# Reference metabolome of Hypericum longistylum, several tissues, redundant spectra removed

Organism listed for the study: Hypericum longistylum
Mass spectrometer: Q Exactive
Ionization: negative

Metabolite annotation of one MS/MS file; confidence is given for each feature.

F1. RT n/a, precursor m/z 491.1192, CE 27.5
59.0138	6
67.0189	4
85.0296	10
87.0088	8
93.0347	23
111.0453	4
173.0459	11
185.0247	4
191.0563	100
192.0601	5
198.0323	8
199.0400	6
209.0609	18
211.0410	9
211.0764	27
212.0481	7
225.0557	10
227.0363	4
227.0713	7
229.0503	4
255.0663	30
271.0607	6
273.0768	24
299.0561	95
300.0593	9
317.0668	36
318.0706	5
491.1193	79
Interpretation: C23H23O12-; most likely C23H24O12 as [M-H]-. No structure assigned. Likely class: Organooxygen compounds.
Peaks: 491.1193: C23H23O12- (precursor) | 317.0668: C16H13O7- | 299.0561: C16H11O6- | 273.0768: C15H13O5- | 271.0607: C15H11O5- | 255.0663: C15H11O4- | 227.0713: C14H11O3- | 225.0557: C14H9O3- | 211.0764: C14H11O2- | 211.0410: C13H7O3- | 209.0609: C14H9O2- | 199.0400: C12H7O3- | 191.0563: C7H11O6- | 173.0459: C7H9O5- | 111.0453: C6H7O2- | 93.0347: C6H5O- | 87.0088: C3H3O3- | 85.0296: C4H5O2- | 59.0138: C2H3O2-

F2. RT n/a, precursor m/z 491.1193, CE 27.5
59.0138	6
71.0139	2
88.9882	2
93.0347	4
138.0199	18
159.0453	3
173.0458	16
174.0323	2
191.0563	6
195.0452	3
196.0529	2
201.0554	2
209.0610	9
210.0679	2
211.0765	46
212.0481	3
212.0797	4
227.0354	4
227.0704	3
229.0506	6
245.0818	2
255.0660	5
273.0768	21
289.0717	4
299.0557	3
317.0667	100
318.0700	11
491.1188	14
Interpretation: C23H23O12-; most likely C23H24O12 as [M-H]-. No structure assigned.
Peaks: 491.1188: C23H23O12- (precursor) | 317.0667: C16H13O7- | 289.0717: C15H13O6- | 273.0768: C15H13O5- | 255.0660: C15H11O4- | 229.0506: C13H9O4- | 227.0354: C13H7O4- | 211.0765: C14H11O2- | 209.0610: C14H9O2- | 191.0563: C7H11O6- | 173.0458: C7H9O5- | 93.0347: C6H5O- | 59.0138: C2H3O2-

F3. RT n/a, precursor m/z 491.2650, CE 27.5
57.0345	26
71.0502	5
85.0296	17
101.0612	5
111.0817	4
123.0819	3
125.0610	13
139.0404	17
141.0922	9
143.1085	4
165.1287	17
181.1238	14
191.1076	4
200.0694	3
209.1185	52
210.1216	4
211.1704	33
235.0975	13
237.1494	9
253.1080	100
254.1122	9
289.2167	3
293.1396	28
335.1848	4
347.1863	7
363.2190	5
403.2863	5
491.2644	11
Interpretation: C27H39O8-; most likely C27H40O8 as [M-H]-. No structure assigned.
Peaks: 491.2644: C27H39O8- (precursor) | 403.2863: C25H39O4- (C2O4 lost) | 363.2190: C21H31O5- | 347.1863: C20H27O5- | 293.1396: C16H21O5- | 253.1080: C13H17O5- | 237.1494: C14H21O3- | 235.0975: C13H15O4- | 211.1704: C13H23O2- | 209.1185: C12H17O3- | 191.1076: C12H15O2- | 181.1238: C11H17O2- | 165.1287: C11H17O- | 143.1085: C8H15O2- | 141.0922: C8H13O2- | 139.0404: C7H7O3- | 125.0610: C7H9O2- | 111.0817: C7H11O- | 101.0612: C5H9O2- | 85.0296: C4H5O2- | 71.0502: C4H7O- | 57.0345: C3H5O-

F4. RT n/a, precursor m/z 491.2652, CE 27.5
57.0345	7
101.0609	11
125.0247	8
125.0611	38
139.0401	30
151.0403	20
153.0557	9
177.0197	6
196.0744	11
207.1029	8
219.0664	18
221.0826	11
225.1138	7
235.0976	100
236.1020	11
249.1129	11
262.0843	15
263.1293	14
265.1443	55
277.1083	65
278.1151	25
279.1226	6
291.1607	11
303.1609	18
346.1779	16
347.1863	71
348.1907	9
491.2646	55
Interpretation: Tentative composition C27H39O8-.
Peaks: 491.2646: C27H39O8- (precursor) | 347.1863: C20H27O5- | 346.1779: C20H26O5-• | 303.1609: C18H23O4- | 291.1607: C17H23O4- | 277.1083: C15H17O5- | 265.1443: C15H21O4- | 263.1293: C15H19O4- | 262.0843: C14H14O5-• | 249.1129: C14H17O4- | 235.0976: C13H15O4- | 225.1138: C12H17O4- | 221.0826: C12H13O4- | 219.0664: C12H11O4- | 207.1029: C12H15O3- | 196.0744: C10H12O4-• | 177.0197: C9H5O4- | 153.0557: C8H9O3- | 151.0403: C8H7O3- | 139.0401: C7H7O3- | 125.0611: C7H9O2- | 125.0247: C6H5O3- | 101.0609: C5H9O2- | 57.0345: C3H5O-

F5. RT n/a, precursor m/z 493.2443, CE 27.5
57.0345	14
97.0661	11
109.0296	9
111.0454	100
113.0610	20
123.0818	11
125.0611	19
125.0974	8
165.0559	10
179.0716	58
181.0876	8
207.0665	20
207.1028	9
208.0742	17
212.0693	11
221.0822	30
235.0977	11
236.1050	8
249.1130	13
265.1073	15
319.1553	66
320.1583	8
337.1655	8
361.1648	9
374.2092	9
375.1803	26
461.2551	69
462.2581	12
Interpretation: Tentative composition C26H37O9-.
Peaks: 375.1803: C21H27O6- | 361.1648: C20H25O6- | 337.1655: C18H25O6- | 319.1553: C18H23O5- | 249.1130: C14H17O4- | 235.0977: C13H15O4- | 221.0822: C12H13O4- | 212.0693: C10H12O5-• | 208.0742: C11H12O4-• | 207.1028: C12H15O3- | 207.0665: C11H11O4- | 181.0876: C10H13O3- | 179.0716: C10H11O3- | 165.0559: C9H9O3- | 125.0974: C8H13O- | 125.0611: C7H9O2- | 123.0818: C8H11O- | 113.0610: C6H9O2- | 111.0454: C6H7O2- | 109.0296: C6H5O2- | 97.0661: C6H9O- | 57.0345: C3H5O-

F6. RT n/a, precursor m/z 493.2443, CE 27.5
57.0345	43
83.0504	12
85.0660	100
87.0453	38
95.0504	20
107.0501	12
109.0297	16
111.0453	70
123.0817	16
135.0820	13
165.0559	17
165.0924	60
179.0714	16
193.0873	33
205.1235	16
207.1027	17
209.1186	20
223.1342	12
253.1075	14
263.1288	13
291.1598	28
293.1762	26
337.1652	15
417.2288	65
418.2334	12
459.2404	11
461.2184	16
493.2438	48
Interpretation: C26H37O9-; most likely C26H38O9 as [M-H]-. No structure assigned.
Peaks: 493.2438: C26H37O9- (precursor) | 461.2184: C25H33O8- (CH4O lost) | 417.2288: C24H33O6- (C2H4O3 lost) | 337.1652: C18H25O6- | 293.1762: C17H25O4- | 291.1598: C17H23O4- | 263.1288: C15H19O4- | 253.1075: C13H17O5- | 223.1342: C13H19O3- | 209.1186: C12H17O3- | 207.1027: C12H15O3- | 205.1235: C13H17O2- | 193.0873: C11H13O3- | 179.0714: C10H11O3- | 165.0924: C10H13O2- | 165.0559: C9H9O3- | 135.0820: C9H11O- | 123.0817: C8H11O- | 111.0453: C6H7O2- | 109.0297: C6H5O2- | 107.0501: C7H7O- | 95.0504: C6H7O- | 87.0453: C4H7O2- | 85.0660: C5H9O- | 83.0504: C5H7O- | 57.0345: C3H5O-

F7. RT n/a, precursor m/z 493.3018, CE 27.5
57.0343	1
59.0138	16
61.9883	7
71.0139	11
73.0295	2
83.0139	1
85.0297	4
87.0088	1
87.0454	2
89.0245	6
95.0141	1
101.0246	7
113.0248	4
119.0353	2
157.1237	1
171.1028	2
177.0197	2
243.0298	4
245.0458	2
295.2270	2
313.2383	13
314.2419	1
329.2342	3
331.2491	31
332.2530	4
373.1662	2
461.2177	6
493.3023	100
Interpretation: Ion formula C24H45O10-; adduct and structure open.
Peaks: 493.3023: C24H45O10- (precursor) | 331.2491: C18H35O5- | 329.2342: C18H33O5- | 313.2383: C18H33O4- | 177.0197: C9H5O4- | 171.1028: C9H15O3- | 119.0353: C4H7O4- | 113.0248: C5H5O3- | 101.0246: C4H5O3- | 89.0245: C3H5O3- | 87.0454: C4H7O2- | 85.0297: C4H5O2- | 83.0139: C4H3O2- | 73.0295: C3H5O2- | 71.0139: C3H3O2- | 59.0138: C2H3O2-

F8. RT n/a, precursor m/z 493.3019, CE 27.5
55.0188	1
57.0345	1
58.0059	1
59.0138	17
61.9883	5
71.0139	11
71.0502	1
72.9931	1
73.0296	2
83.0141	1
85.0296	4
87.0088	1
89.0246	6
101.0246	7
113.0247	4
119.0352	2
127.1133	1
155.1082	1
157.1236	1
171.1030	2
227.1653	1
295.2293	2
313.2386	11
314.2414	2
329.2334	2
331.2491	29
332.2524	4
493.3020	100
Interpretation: Ion formula C24H45O10-; adduct and structure open.
Peaks: 493.3020: C24H45O10- (precursor) | 331.2491: C18H35O5- | 329.2334: C18H33O5- | 313.2386: C18H33O4- | 295.2293: C18H31O3- | 227.1653: C13H23O3- | 171.1030: C9H15O3- | 127.1133: C8H15O- | 119.0352: C4H7O4- | 113.0247: C5H5O3- | 101.0246: C4H5O3- | 89.0246: C3H5O3- | 85.0296: C4H5O2- | 83.0141: C4H3O2- | 73.0296: C3H5O2- | 71.0139: C3H3O2- | 59.0138: C2H3O2- | 57.0345: C3H5O-

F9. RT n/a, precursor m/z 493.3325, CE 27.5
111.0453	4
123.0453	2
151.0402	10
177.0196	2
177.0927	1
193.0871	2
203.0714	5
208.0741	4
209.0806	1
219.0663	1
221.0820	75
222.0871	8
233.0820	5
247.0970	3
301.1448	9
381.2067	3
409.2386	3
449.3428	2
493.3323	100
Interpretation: C32H45O4- fits the precursor and fragments; [M-H]- of C32H46O4. Structure not assigned.
Peaks: 493.3323: C32H45O4- (precursor) | 409.2386: C26H33O4- (C6H12 lost) | 301.1448: C18H21O4- | 233.0820: C13H13O4- | 221.0820: C12H13O4- | 203.0714: C12H11O3- | 151.0402: C8H7O3- | 111.0453: C6H7O2-

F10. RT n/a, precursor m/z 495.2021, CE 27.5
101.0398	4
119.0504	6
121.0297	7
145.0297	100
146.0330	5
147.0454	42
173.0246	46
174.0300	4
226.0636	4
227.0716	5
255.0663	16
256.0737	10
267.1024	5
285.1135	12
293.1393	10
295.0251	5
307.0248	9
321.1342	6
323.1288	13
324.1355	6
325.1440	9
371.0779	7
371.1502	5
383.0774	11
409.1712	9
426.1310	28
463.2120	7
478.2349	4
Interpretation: Tentative composition C28H31O8-.
Peaks: 426.1310: C23H22O8-• | 383.0774: C20H15O8- | 371.1502: C21H23O6- | 371.0779: C19H15O8- | 325.1440: C20H21O4- | 323.1288: C20H19O4- | 321.1342: C17H21O6- | 293.1393: C16H21O5- | 285.1135: C17H17O4- | 267.1024: C17H15O3- | 256.0737: C15H12O4-• | 255.0663: C15H11O4- | 227.0716: C14H11O3- | 147.0454: C9H7O2- | 145.0297: C9H5O2- | 121.0297: C7H5O2- | 119.0504: C8H7O-

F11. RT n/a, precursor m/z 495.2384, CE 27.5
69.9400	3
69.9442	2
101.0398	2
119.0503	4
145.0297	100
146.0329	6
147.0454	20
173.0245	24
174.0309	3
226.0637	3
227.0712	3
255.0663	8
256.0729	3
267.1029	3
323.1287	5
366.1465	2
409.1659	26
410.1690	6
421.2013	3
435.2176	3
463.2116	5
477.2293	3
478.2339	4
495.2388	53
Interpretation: C29H35O7-; most likely C29H36O7 as [M-H]-. No structure assigned.
Peaks: 495.2388: C29H35O7- (precursor) | 463.2116: C28H31O6- (CH4O lost) | 409.1659: C24H25O6- (C5H10O lost) | 323.1287: C20H19O4- | 255.0663: C15H11O4- | 147.0454: C9H7O2- | 145.0297: C9H5O2-

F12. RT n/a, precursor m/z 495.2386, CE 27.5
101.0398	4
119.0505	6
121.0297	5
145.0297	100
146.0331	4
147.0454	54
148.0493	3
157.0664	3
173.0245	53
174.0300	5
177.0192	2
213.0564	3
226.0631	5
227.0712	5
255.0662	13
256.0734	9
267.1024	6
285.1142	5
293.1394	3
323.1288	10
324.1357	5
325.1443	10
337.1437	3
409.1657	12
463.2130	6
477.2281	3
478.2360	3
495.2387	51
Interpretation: C29H35O7-; most likely C29H36O7 as [M-H]-. No structure assigned.
Peaks: 495.2387: C29H35O7- (precursor) | 463.2130: C28H31O6- (CH4O lost) | 409.1657: C24H25O6- (C5H10O lost) | 325.1443: C20H21O4- | 323.1288: C20H19O4- | 285.1142: C17H17O4- | 267.1024: C17H15O3- | 255.0662: C15H11O4- | 227.0712: C14H11O3- | 147.0454: C9H7O2- | 145.0297: C9H5O2- | 121.0297: C7H5O2- | 119.0505: C8H7O- | 101.0398: C8H5-

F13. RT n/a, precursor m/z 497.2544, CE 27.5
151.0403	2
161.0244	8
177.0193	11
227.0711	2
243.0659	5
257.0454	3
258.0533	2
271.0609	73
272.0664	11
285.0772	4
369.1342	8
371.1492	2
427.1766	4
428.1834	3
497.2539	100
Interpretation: C29H37O7-; most likely C29H38O7 as [M-H]-. No structure assigned.
Peaks: 497.2539: C29H37O7- (precursor) | 427.1766: C24H27O7- (C5H10 lost) | 369.1342: C21H21O6- | 285.0772: C16H13O5- | 271.0609: C15H11O5- | 243.0659: C14H11O4- | 177.0193: C9H5O4- | 161.0244: C9H5O3-

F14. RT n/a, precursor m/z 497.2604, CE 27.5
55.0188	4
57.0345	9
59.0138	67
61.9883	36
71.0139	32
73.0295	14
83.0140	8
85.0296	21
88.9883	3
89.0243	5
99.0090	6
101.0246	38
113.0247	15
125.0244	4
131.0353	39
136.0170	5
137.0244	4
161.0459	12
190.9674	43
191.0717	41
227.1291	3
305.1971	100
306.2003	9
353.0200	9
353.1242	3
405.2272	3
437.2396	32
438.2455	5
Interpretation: Ion formula C22H41O12-; adduct and structure open.
Peaks: 437.2396: C20H37O10- (C2H4O2 lost) | 305.1971: C15H29O6- | 191.0717: C11H11O3- | 190.9674: CH3O11- | 161.0459: C6H9O5- | 131.0353: C5H7O4- | 125.0244: C6H5O3- | 113.0247: C5H5O3- | 101.0246: C4H5O3- | 99.0090: C4H3O3- | 89.0243: C3H5O3- | 85.0296: C4H5O2- | 83.0140: C4H3O2- | 73.0295: C3H5O2- | 71.0139: C3H3O2- | 59.0138: C2H3O2- | 57.0345: C3H5O- | 55.0188: C3H3O-

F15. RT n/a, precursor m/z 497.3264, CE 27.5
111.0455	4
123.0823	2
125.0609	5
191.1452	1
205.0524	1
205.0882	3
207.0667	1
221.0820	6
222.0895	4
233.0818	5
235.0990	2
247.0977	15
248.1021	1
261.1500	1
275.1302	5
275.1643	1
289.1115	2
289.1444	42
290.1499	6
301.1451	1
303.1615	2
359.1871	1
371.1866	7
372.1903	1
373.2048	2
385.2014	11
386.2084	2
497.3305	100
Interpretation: C31H45O5-; most likely C31H46O5 as [M-H]-. No structure assigned.
Peaks: 497.3305: C31H45O5- (precursor) | 385.2014: C23H29O5- | 371.1866: C22H27O5- | 303.1615: C18H23O4- | 289.1444: C17H21O4- | 275.1302: C16H19O4- | 247.0977: C14H15O4- | 233.0818: C13H13O4- | 221.0820: C12H13O4- | 205.0882: C12H13O3- | 125.0609: C7H9O2- | 123.0823: C8H11O- | 111.0455: C6H7O2-

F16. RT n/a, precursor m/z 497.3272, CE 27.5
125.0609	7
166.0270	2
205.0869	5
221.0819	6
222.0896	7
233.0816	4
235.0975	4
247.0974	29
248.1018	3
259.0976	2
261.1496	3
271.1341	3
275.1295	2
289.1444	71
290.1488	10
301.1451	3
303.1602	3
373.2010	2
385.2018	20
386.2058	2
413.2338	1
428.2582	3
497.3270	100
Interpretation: C31H45O5-; most likely C31H46O5 as [M-H]-. No structure assigned.
Peaks: 497.3270: C31H45O5- (precursor) | 385.2018: C23H29O5- | 289.1444: C17H21O4- | 247.0974: C14H15O4- | 235.0975: C13H15O4- | 233.0816: C13H13O4- | 221.0819: C12H13O4- | 205.0869: C12H13O3- | 125.0609: C7H9O2-

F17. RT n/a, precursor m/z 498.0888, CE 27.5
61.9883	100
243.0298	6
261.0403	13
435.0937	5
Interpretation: The ion is best explained as C20H20NO14-.
Peaks: 261.0403: C13H9O6- | 243.0298: C13H7O5-

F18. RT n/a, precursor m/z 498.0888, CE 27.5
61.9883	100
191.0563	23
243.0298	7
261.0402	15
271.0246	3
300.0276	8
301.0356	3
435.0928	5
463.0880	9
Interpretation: Formula only (level 4): ion C20H20NO14-; adduct uncertain.
Peaks: 261.0402: C13H9O6- | 243.0298: C13H7O5- | 191.0563: C7H11O6-

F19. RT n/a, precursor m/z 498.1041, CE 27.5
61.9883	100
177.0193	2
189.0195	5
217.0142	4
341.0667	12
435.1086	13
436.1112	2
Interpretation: The ion is best explained as C24H20NO11-.
Peaks: 341.0667: C18H13O7-

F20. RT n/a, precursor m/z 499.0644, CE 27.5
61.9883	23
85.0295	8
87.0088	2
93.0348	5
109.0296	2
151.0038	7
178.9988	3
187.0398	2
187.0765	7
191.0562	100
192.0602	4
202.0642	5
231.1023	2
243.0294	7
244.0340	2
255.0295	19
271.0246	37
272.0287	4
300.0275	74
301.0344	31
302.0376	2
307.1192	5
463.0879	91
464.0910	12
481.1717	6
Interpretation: Ion formula C21H20ClO12-; adduct and structure open. Likely class: Flavonoids.
Peaks: 463.0879: C21H19O12- (HCl lost) | 301.0344: C9H14ClO9- | 300.0275: C15H8O7-• | 243.0294: C13H7O5- | 191.0562: C7H11O6- | 187.0765: C12H11O2- | 93.0348: C6H5O- | 85.0295: C4H5O2-

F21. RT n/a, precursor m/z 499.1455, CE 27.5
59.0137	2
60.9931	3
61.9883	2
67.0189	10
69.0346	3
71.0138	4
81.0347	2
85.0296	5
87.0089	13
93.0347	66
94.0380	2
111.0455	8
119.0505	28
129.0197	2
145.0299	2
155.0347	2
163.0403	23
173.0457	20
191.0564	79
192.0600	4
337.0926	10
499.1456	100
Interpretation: C22H27O13-; most likely C22H28O13 as [M-H]-. No structure assigned.
Peaks: 499.1456: C22H27O13- (precursor) | 337.0926: C16H17O8- | 191.0564: C7H11O6- | 173.0457: C7H9O5- | 163.0403: C9H7O3- | 119.0505: C8H7O- | 111.0455: C6H7O2- | 93.0347: C6H5O- | 87.0089: C3H3O3- | 85.0296: C4H5O2- | 71.0138: C3H3O2- | 67.0189: C4H3O-

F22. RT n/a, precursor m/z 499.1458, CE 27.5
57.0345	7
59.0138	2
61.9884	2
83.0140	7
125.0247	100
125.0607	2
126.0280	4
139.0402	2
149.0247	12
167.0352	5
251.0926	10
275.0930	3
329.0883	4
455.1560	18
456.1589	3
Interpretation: C22H27O13-; most likely C22H28O13 as [M-H]-. No structure assigned.
Peaks: 455.1560: C21H27O11- (CO2 lost) | 329.0883: C14H17O9- | 251.0926: C13H15O5- | 167.0352: C8H7O4- | 149.0247: C8H5O3- | 125.0247: C6H5O3- | 83.0140: C4H3O2- | 57.0345: C3H5O-
